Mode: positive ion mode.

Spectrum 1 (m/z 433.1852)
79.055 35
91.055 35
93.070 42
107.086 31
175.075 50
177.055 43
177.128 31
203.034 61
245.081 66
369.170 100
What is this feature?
Ion C23H29O8+, likely [M+H]+ of C23H28O8; structure open. Estimated probability 0.84. CE 27.5.
Possible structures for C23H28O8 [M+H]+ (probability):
CCC(=O)COc1cc(O)c2c(c1)C=CCC(O)C(O)C(=O)C=CC(C)C(C)OC2=O (0.07)
Talaromyolide A, CC1OC(=O)c2c(O)cc3c(c2C1O)CC12OC4(C(C)C)CC1(C)C(O)(CC2(C)O3)O4 (0.04)
CCCC1=C(C=CC(=O)O)C(=O)C(C(C)(C)C2OC(CCC)=C(C=CC(=O)O)C2=O)O1 (0.03)
not listed (0.86)
Fragment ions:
369.170 = C22H25O5+ (loss of CH2O2 + H2O)
245.081 = C14H13O4+
203.034 = C11H7O4+
177.128 = C12H17O+
177.055 = C10H9O3+
175.075 = C11H11O2+
107.086 = C8H11+
93.070 = C7H9+
91.055 = C7H7+
79.055 = C6H7+

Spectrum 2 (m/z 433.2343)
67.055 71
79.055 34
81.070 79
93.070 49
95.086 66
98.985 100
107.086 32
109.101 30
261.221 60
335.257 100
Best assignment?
Ion C21H38O7P+, likely [M+H]+ of C21H37O7P; structure open. Estimated probability 0.92. CE 27.5.
Fragment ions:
335.257 = C21H35O3+ (loss of H3PO4)
261.221 = C18H29O+
109.101 = C8H13+
107.086 = C8H11+
98.985 = H4O4P+
95.086 = C7H11+
93.070 = C7H9+
81.070 = C6H9+
79.055 = C6H7+
67.055 = C5H7+

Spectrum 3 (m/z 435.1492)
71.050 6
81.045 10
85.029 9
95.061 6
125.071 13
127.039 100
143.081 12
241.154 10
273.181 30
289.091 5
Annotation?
Ion C18H27O12+, likely [M+H]+ of C18H26O12; structure open. Estimated probability 0.93. CE 27.5.
Possible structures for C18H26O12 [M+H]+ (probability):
Cc1occc(=O)c1OC1OC(COC2OC(C)C(O)C(O)C2O)C(O)C(O)C1O (in silico) (0.10)
not listed (0.90)
Fragment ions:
289.091 = C12H17O8+
127.039 = C6H7O3+
85.029 = C4H5O2+
71.050 = C4H7O+

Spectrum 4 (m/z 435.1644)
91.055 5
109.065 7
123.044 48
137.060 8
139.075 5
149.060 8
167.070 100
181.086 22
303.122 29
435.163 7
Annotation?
Ion C22H27O9+, likely [M+H]+ of C22H26O9; structure open. Estimated probability 0.81. CE 27.5.
Fragment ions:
435.163 = C22H27O9+ (precursor)
303.122 = C17H19O5+
181.086 = C10H13O3+
167.070 = C9H11O3+
149.060 = C9H9O2+
139.075 = C8H11O2+
137.060 = C8H9O2+
123.044 = C7H7O2+
109.065 = C7H9O+
91.055 = C7H7+

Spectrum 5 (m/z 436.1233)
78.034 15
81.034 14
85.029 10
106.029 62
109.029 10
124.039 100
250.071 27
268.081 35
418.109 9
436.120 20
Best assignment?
The ion is C20H22NO10+. Estimated probability 0.97. CE 27.5.
Fragment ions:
436.120 = C20H22NO10+ (precursor)
268.081 = C12H14NO6+
250.071 = C12H12NO5+
124.039 = C6H6NO2+
109.029 = C6H5O2+
106.029 = C6H4NO+
85.029 = C4H5O2+
81.034 = C5H5O+
78.034 = C5H4N+

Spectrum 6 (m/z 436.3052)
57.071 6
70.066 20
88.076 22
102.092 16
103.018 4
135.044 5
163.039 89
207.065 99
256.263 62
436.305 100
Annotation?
Ion formula probably C25H42NO5+. Estimated probability 0.80. CE 27.5.
Fragment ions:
436.305 = C25H42NO5+ (precursor)
256.263 = C16H34NO+
207.065 = C11H11O4+
163.039 = C9H7O3+
135.044 = C8H7O2+
102.092 = C5H12NO+
88.076 = C4H10NO+
70.066 = C4H8N+
57.071 = C4H9+

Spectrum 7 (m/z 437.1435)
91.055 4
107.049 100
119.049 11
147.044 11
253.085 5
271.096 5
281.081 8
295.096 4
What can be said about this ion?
Ion C21H25O10+, likely [M+H]+ of C21H24O10; structure open. Estimated probability 0.97. CE 27.5.
Fragment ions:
295.096 = C18H15O4+
271.096 = C16H15O4+
253.085 = C16H13O3+
147.044 = C9H7O2+
119.049 = C8H7O+
107.049 = C7H7O+
91.055 = C7H7+

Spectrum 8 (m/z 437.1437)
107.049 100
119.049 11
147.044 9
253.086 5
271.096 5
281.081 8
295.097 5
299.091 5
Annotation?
Ion C21H25O10+, likely [M+H]+ of C21H24O10; structure open. Likely class: Linear 1,3-diarylpropanoids. Estimated probability 0.98. CE 27.5.
Fragment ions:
299.091 = C17H15O5+
295.097 = C18H15O4+
271.096 = C16H15O4+
253.086 = C16H13O3+
147.044 = C9H7O2+
119.049 = C8H7O+
107.049 = C7H7O+

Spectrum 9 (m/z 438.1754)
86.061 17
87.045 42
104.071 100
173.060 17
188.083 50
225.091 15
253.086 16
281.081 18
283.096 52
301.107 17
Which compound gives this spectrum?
The ion is C21H28NO9+. Estimated probability 0.97. CE 27.5.
Fragment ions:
301.107 = C17H17O5+
225.091 = C15H13O2+
188.083 = C12H12O2+•
173.060 = C11H9O2+
87.045 = C4H7O2+

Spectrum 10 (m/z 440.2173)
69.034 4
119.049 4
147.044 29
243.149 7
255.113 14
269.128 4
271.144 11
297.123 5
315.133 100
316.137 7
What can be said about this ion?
Ion formula probably C24H30N3O5+. Estimated probability 0.69. CE 27.5.
Fragment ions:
315.133 = C17H19N2O4+
297.123 = C17H17N2O3+
271.144 = C16H19N2O2+
269.128 = C16H17N2O2+
255.113 = C15H15N2O2+
243.149 = C15H19N2O+
147.044 = C9H7O2+
119.049 = C8H7O+
69.034 = C4H5O+

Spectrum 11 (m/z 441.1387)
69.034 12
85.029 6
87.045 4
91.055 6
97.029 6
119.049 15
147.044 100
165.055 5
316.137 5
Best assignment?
The ion is C20H25O11+. Estimated probability 1.00. CE 27.5.
Fragment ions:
165.055 = C9H9O3+
147.044 = C9H7O2+
119.049 = C8H7O+
97.029 = C5H5O2+
91.055 = C7H7+
87.045 = C4H7O2+
85.029 = C4H5O2+
69.034 = C4H5O+

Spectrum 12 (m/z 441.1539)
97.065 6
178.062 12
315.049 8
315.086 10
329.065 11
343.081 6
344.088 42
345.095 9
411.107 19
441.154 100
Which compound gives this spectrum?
Ion formula probably C24H25O8+. Estimated probability 0.57. CE 27.5.
Fragment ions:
441.154 = C24H25O8+ (precursor)
411.107 = C22H19O8+ (loss of C2H6)
344.088 = C18H16O7+•
343.081 = C18H15O7+ (loss of C6H10O)
329.065 = C17H13O7+
315.086 = C17H15O6+
315.049 = C16H11O7+
178.062 = C10H10O3+•
97.065 = C6H9O+
